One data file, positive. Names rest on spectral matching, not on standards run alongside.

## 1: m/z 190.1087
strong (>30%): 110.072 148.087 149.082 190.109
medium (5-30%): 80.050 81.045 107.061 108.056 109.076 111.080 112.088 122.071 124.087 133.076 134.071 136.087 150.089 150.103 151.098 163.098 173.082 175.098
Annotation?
Composition C9H12N5+; not identified further. Elutes at 5.9 min.

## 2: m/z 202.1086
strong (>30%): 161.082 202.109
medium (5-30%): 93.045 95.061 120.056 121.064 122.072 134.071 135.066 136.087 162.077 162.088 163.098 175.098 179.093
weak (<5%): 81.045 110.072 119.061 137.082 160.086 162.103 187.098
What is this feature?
Composition C10H12N5+; not identified further. Elutes at 6.0 min.

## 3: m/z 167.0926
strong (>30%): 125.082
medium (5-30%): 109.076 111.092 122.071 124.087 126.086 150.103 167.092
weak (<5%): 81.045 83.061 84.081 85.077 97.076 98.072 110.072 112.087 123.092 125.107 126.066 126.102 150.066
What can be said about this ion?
Likely formula C7H10N4O ([M+H]+, ion C7H11N4O+). Class: Organonitrogen compounds. Elutes at 6.0 min.
Candidates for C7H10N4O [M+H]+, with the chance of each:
  CC(=O)Nc1nc(C)nc(C)n1 (in silico) (0.06)
  CC(=O)Nc1nnc(C)c(C)n1 (in silico) (0.05)
  N-[6-(methylamino)pyrimidin-4-yl]acetamide, CNc1cc(NC(C)=O)ncn1 (0.04)
  none of these (0.85)

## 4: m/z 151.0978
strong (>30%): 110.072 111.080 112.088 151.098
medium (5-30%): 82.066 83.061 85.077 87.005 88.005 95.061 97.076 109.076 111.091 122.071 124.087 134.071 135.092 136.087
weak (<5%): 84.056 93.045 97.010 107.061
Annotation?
Composition C7H11N4+; not identified further. Elutes at 6.0 min.

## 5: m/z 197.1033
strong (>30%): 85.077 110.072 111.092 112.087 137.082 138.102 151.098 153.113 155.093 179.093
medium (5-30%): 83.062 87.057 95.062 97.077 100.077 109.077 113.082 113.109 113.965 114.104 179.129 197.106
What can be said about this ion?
Likely formula C8H12N4O2 ([M+H]+, ion C8H13N4O2+). Elutes at 6.0 min.
Candidates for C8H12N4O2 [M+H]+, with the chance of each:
  2-acetamido-3-(1H-imidazol-5-yl)propanamide, CC(=O)NC(Cc1cnc[nH]1)C(N)=O (0.09)
  N-acetyl-2-amino-3-(1H-imidazol-5-yl)propanamide, CC(=O)NC(=O)C(N)Cc1cnc[nH]1 (0.06)
  CC(=N)NC(Cc1cnc[nH]1)C(=O)O (in silico) (0.03)
  none of these (0.82)

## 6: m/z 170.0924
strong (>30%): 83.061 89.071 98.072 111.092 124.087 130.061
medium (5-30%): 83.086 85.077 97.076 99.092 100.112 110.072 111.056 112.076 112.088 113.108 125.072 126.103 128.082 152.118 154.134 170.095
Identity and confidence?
Likely formula C7H11N3O2 ([M+H]+, ion C7H12N3O2+). Elutes at 6.0 min.

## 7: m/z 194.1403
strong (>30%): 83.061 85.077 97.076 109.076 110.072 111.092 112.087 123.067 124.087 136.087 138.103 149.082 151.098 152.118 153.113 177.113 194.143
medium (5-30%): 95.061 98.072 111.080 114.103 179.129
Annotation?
No annotation. Elutes at 6.0 min.

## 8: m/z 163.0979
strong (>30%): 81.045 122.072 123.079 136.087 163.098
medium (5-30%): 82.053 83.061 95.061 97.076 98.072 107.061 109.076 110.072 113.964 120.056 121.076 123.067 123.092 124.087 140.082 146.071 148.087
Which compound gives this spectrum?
Composition C8H11N4+; not identified further. Elutes at 6.0 min.

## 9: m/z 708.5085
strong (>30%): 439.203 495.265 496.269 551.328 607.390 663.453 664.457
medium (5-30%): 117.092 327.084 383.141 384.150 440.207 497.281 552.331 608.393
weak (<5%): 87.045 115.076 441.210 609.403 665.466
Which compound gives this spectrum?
Not annotated. Elutes at 6.0 min.

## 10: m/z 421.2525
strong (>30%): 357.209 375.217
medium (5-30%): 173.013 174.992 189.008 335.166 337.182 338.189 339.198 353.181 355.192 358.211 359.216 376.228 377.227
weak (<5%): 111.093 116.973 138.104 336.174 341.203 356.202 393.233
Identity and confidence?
Not annotated. Elutes at 6.0 min.

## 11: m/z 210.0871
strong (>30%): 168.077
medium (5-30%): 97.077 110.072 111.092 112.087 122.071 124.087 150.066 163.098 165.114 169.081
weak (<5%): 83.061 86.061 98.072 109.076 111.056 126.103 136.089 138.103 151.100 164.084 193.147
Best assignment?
Tentative composition C9H12N3O3+. Elutes at 6.1 min.

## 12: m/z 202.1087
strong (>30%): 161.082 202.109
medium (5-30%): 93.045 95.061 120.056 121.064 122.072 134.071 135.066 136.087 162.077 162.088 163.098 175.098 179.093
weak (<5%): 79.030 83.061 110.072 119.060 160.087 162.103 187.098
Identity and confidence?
Composition C10H12N5+; not identified further. Elutes at 6.1 min.

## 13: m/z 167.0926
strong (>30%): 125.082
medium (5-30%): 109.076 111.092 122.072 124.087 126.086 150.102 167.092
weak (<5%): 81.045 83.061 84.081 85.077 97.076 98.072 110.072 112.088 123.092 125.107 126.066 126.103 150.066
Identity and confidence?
Likely formula C7H10N4O ([M+H]+, ion C7H11N4O+). Class: Organonitrogen compounds. Elutes at 6.1 min.
Candidates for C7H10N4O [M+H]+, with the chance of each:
  CC(=O)Nc1nc(C)nc(C)n1 (in silico) (0.06)
  CC(=O)Nc1nnc(C)c(C)n1 (in silico) (0.05)
  N-[6-(methylamino)pyrimidin-4-yl]acetamide, CNc1cc(NC(C)=O)ncn1 (0.04)
  none of these (0.85)

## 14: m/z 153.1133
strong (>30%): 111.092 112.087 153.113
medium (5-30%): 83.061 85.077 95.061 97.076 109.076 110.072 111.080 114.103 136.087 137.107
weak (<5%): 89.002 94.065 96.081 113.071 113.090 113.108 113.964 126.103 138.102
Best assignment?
Composition C7H13N4+; not identified further. Elutes at 6.1 min.

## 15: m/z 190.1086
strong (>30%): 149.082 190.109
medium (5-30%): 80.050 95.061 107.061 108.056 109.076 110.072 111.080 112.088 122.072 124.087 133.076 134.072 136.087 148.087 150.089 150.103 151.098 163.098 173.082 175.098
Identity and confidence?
Composition C9H12N5+; not identified further. Elutes at 6.1 min.

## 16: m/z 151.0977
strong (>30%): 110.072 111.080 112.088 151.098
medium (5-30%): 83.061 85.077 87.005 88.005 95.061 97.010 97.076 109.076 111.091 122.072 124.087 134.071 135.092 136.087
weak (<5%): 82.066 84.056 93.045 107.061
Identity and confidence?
Composition C7H11N4+; not identified further. Possibly formed in the source. Elutes at 6.1 min.

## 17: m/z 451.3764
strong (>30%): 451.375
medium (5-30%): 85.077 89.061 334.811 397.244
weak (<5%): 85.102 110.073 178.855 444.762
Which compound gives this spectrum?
No annotation. Elutes at 6.1 min.

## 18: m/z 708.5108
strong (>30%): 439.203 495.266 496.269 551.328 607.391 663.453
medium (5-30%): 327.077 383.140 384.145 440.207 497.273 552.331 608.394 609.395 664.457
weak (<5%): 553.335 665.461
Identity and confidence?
Unknown. Elutes at 6.1 min.

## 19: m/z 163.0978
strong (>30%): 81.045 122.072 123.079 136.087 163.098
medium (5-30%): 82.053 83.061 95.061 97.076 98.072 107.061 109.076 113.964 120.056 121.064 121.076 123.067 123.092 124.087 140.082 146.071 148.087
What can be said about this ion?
Composition C8H11N4+; not identified further. Elutes at 6.1 min.

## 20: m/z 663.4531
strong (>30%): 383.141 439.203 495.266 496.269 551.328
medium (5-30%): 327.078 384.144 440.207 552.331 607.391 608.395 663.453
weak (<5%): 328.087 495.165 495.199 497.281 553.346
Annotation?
C42H63O4P, seen as [M+H]+. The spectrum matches Tris(2,4-di-tert-butylphenyl)phosphate, CC(C)(C)c1ccc(OP(=O)(Oc2ccc(C(C)(C)C)cc2C(C)(C)C)Oc2ccc(C(C)(C)C)cc2C(C)(C)C)c(C(C)(C)C)c1 (MSI level 2). (Organic acids and derivatives > Organic phosphoric acids and derivatives) Co-elutes with scan 18, which gives this ion as a fragment: possibly formed in the source. Elutes at 6.1 min.

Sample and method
Listed for the study as a whole: Homo sapiens, environmental samples
Instrument: Orbitrap (Q-Exactive)
Study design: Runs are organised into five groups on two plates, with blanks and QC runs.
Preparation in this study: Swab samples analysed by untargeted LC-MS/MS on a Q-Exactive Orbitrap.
Material: swab
